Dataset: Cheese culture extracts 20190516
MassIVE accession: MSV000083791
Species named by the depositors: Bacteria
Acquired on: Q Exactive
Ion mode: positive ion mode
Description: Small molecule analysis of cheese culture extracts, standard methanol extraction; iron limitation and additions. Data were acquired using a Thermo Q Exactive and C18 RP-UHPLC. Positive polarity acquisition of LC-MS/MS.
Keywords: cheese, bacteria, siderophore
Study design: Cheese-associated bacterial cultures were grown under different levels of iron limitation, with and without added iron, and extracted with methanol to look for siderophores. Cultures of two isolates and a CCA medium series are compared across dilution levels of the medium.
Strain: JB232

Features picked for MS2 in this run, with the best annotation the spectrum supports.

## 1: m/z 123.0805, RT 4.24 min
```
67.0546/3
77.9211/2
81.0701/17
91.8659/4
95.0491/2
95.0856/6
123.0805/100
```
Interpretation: Fragment formulas: 95.0856 C7H11+, 95.0491 C6H7O+, 81.0701 C6H9+, 67.0546 C5H7+. C8H11O+; most likely C8H10O as [M+H]+. No structure assigned. (p = 0.93).
Possible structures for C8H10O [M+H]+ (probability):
4-Ethylphenol, CCc1ccc(O)cc1 0.09
2-Phenylethanol, OCCc1ccccc1 0.04
2-Ethylphenol, CCc1ccccc1O 0.03
2-Methylbenzyl alcohol, Cc1ccccc1CO 0.03
other 0.81

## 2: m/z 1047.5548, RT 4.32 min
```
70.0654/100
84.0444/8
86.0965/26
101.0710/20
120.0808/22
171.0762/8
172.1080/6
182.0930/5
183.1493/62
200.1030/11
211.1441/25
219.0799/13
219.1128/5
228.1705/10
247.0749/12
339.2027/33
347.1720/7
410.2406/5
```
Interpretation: Main product ions: 183.1493 C10H19N2O+, 70.0654 C4H8N+. Composition C49H79N10O13S+; not identified further. (p = 0.91)

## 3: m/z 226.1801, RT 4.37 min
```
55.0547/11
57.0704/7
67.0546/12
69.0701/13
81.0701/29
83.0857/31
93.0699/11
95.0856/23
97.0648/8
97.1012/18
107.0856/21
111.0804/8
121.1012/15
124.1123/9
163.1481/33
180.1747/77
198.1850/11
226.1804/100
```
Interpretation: Main product ions: 180.1747 C12H22N+, 163.1481 C12H19+. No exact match. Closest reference: FA 13:1;O2 ([M+H-H2O]+ 227.1642), shifted by -0.9840 (+HN -O). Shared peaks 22, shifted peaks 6. Ion formula C13H24NO2+. Most simply O replaced by NH (such as acid to amide), position undetermined. The link is tentative.

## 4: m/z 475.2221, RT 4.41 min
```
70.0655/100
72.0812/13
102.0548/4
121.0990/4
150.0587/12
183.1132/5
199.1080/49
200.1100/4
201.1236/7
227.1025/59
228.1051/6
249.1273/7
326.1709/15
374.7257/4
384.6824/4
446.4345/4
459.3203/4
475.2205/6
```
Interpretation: Assigned ions: 227.1025 C10H15N2O4+, 199.1080 C9H15N2O3+, 70.0655 C4H8N+. C20H35N4O7S+; most likely C20H34N4O7S as [M+H]+. No structure assigned. Likely class: Polypeptides. (p = 0.98).
Possible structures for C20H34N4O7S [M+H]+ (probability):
CSCCC(NC(=O)C(NC(=O)C(CCC(=O)O)NC(=O)C1CCCN1)C(C)C)C(=O)O (in silico) 0.21
other 0.79

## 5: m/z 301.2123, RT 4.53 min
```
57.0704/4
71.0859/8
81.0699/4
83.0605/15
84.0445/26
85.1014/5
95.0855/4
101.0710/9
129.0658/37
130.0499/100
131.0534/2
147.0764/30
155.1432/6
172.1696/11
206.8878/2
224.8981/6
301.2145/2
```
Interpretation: Fragments: 130.0499 C5H8NO3+, 129.0658 C5H9N2O2+. Putatively Gln-C10:0 (C15H28N2O4, [M+H]+): CCCCCCCCCC(=O)NC(CCC(N)=O)C(=O)O

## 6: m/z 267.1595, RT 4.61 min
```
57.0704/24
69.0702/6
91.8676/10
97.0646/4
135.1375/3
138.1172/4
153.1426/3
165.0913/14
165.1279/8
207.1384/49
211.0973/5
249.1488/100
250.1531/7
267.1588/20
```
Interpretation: Composition C15H23O4+; not identified further. (p = 0.99)

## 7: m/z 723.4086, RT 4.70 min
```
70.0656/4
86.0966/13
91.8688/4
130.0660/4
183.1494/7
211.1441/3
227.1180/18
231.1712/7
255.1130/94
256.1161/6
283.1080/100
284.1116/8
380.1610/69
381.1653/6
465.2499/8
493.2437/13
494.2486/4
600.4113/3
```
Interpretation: No annotation.

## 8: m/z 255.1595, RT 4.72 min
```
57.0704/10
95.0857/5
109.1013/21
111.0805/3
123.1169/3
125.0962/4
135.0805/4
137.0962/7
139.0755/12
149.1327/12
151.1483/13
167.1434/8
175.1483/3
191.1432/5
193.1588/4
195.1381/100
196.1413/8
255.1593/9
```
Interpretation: C14H23O4+; most likely C14H22O4 as [M+H]+. No structure assigned. (p = 0.91)

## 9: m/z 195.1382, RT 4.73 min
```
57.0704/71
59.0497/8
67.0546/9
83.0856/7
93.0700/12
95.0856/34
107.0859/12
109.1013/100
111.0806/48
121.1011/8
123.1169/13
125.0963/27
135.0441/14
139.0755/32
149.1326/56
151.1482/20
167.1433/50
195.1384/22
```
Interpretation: Peaks explained: 167.1433 C11H19O+, 149.1326 C11H17+, 111.0806 C7H11O+, 109.1013 C8H13+, 95.0856 C7H11+, 57.0704 C4H9+. Composition C12H19O2+; not identified further. (p = 1.00)

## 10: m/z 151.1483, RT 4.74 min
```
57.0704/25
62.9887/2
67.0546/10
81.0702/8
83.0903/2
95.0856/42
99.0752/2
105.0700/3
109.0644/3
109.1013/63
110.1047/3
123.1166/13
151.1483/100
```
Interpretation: Composition C11H19+; not identified further. (p = 1.00)

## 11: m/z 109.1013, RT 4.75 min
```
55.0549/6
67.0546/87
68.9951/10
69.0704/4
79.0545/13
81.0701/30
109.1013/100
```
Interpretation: Peaks explained: 81.0701 C6H9+, 79.0545 C6H7+, 69.0704 C5H9+, 67.0546 C5H7+, 55.0549 C4H7+. Composition C8H13+; not identified further. (p = 1.00)

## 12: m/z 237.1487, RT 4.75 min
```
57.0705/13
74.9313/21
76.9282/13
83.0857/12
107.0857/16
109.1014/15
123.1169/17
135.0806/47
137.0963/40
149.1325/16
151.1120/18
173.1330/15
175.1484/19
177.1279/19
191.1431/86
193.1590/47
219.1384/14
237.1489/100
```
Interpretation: Composition C14H21O3+; not identified further. (p = 1.00)

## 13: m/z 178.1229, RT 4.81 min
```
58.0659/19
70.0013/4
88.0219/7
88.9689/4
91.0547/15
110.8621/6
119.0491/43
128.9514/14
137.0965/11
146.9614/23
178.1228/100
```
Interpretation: Fragments: 137.0965 C9H13O+, 119.0491 C8H7O+, 91.0547 C7H7+, 58.0659 C3H8N+. Composition C11H16NO+; not identified further. (p = 1.00).
Possible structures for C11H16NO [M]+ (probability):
(2-formylphenyl)methyl-trimethylazanium, C[N+](C)(C)Cc1ccccc1C=O 0.30
trimethyl-(4-methylbenzoyl)azanium, Cc1ccc(C(=O)[N+](C)(C)C)cc1 0.17
(4-formylphenyl)methyl-trimethylazanium, C[N+](C)(C)Cc1ccc(C=O)cc1 0.05
trimethyl(phenacyl)azanium, C[N+](C)(C)CC(=O)c1ccccc1 0.05
(3-formylphenyl)methyl-trimethylazanium, C[N+](C)(C)Cc1cccc(C=O)c1 0.04
other 0.39

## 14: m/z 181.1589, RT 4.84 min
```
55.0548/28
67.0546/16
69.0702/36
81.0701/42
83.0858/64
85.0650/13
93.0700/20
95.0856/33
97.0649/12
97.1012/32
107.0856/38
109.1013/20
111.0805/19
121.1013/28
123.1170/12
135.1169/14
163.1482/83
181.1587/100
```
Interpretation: Peaks explained: 163.1482 C12H19+, 107.0856 C8H11+, 83.0858 C6H11+, 81.0701 C6H9+. Composition C12H21O+; not identified further. (p = 1.00)

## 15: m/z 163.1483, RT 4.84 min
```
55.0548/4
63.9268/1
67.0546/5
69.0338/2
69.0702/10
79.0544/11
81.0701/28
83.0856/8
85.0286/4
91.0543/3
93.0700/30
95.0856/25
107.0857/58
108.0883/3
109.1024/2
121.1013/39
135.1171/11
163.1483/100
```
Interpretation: Assigned ions: 121.1013 C9H13+, 107.0857 C8H11+. Composition C12H19+; not identified further. (p = 1.00)

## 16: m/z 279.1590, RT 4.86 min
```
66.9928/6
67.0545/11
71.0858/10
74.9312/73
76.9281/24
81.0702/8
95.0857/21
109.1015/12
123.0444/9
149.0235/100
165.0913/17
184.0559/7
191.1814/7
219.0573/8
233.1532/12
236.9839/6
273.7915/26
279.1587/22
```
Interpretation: Main product ions: 149.0235 C8H5O3+, 95.0857 C7H11+. Composition C16H23O4+; not identified further. Likely class: Benzene and substituted derivatives. (p = 0.98).
Possible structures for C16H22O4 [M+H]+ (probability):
Octyl hydrogen phthalate, CCCCCCCCOC(=O)c1ccccc1C(=O)O 0.09
MEHP, CCCCC(CC)COC(=O)c1ccccc1C(=O)O 0.04
2-Methyl butyl propyl phthalate, CCCOC(=O)c1ccccc1C(=O)OCC(C)CC 0.04
2-(5-methylheptoxycarbonyl)benzoic acid, CCC(C)CCCCOC(=O)c1ccccc1C(=O)O 0.03
other 0.80

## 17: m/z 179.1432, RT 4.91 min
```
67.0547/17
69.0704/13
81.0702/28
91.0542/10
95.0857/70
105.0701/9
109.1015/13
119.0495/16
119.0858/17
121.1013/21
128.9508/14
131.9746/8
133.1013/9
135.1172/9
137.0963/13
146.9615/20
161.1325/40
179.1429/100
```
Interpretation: Peaks explained: 161.1325 C12H17+, 121.1013 C9H13+, 95.0857 C7H11+, 81.0702 C6H9+. Composition C12H19O+; not identified further. (p = 1.00)

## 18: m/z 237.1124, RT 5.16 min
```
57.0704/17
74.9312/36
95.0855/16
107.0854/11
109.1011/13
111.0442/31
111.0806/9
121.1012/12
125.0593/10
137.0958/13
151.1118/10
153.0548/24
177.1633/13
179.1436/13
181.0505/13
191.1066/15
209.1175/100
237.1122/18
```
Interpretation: Assigned ions: 209.1175 C12H17O3+, 153.0548 C8H9O3+, 111.0442 C6H7O2+. Composition C13H17O4+; not identified further. (p = 0.99).
Possible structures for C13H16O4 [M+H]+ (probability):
CC1(C)CC(=O)C2=C(C1)OC1OC(=O)CC21C 0.11
CC1(C)CC(=O)C2=C(C1)OC1(CCC(=O)O1)C2 0.06
other 0.83

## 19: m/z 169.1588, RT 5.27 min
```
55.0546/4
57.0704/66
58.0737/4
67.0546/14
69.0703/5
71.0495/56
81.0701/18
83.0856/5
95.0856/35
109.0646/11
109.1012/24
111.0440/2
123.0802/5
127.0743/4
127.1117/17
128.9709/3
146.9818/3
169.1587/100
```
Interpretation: Fragment formulas: 95.0856 C7H11+, 71.0495 C4H7O+, 57.0704 C4H9+. Composition C11H21O+; not identified further. (p = 1.00)

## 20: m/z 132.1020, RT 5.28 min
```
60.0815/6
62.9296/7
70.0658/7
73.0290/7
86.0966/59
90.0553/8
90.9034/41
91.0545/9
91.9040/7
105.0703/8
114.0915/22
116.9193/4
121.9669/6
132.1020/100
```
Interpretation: C6H14NO2+; most likely C6H13NO2 as [M+H]+. No structure assigned. (p = 0.94)

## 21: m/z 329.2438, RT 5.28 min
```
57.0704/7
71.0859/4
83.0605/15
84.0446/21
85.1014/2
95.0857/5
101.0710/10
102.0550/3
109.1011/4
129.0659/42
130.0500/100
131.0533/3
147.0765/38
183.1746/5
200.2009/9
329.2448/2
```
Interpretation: Peaks explained: 147.0765 C5H11N2O3+, 130.0500 C5H8NO3+, 129.0659 C5H9N2O2+. Level 2: C17H32N2O4 | [M+H]+ | C(=O)(O)C(CCC(N)=O)NC(=O)CCCCCCCCCCC Chain, branch and double-bond positions are not determined.

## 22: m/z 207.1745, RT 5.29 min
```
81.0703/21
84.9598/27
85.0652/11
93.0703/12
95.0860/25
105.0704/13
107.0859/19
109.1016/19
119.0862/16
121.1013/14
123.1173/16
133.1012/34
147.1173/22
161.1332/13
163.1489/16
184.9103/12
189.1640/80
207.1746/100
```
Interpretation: Main product ions: 189.1640 C14H21+, 133.1012 C10H13+, 95.0860 C7H11+. Composition C14H23O+; not identified further. (p = 1.00)

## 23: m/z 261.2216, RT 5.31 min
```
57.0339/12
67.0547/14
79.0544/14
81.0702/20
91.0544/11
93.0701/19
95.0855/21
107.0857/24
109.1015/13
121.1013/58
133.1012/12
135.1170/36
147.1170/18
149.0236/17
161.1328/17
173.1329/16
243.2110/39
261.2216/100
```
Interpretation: Fragments: 243.2110 C18H27+, 121.1013 C9H13+. Composition C18H29O+; not identified further. Likely class: Fatty Acyls. (p = 1.00)

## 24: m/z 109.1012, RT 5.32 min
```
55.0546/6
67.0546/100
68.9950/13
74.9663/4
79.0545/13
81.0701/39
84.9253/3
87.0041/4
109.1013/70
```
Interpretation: Assigned ions: 81.0701 C6H9+, 79.0545 C6H7+, 67.0546 C5H7+, 55.0546 C4H7+. Composition C8H13+; not identified further. (p = 1.00)

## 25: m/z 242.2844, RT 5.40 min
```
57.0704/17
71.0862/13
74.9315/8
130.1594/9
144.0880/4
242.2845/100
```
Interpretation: Peaks explained: 71.0862 C5H11+, 57.0704 C4H9+. Composition C16H36N+; not identified further. Likely class: Organonitrogen compounds. (p = 1.00)

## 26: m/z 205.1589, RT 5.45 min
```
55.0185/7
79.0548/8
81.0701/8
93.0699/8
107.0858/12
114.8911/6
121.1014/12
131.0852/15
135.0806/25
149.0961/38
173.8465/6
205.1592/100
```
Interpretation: Fragment formulas: 149.0961 C10H13O+, 135.0806 C9H11O+. Composition C14H21O+; not identified further. (p = 0.98)

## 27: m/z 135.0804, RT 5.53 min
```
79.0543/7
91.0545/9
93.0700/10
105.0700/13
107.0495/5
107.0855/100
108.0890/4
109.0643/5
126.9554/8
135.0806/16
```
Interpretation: Assigned ions: 107.0855 C8H11+, 105.0700 C8H9+, 93.0700 C7H9+. Composition C9H11O+; not identified further. Likely class: Benzene and substituted derivatives. (p = 1.00)

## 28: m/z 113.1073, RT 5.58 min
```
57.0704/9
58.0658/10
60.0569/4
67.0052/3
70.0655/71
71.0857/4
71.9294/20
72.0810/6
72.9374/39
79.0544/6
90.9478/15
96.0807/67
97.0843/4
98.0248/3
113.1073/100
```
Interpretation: Fragment formulas: 96.0807 C6H10N+, 72.0810 C4H10N+, 71.0857 C5H11+, 70.0655 C4H8N+, 58.0658 C3H8N+, 57.0704 C4H9+. C6H13N2+; most likely C6H12N2 as [M+H]+. No structure assigned. (p = 0.91)

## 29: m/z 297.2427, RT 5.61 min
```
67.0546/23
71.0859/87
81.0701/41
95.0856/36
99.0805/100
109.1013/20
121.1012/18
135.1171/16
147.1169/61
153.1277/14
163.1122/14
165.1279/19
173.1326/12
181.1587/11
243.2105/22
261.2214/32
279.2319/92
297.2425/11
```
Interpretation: Fragment formulas: 279.2319 C18H31O2+, 99.0805 C6H11O+. Composition C18H33O3+; not identified further. (p = 1.00)
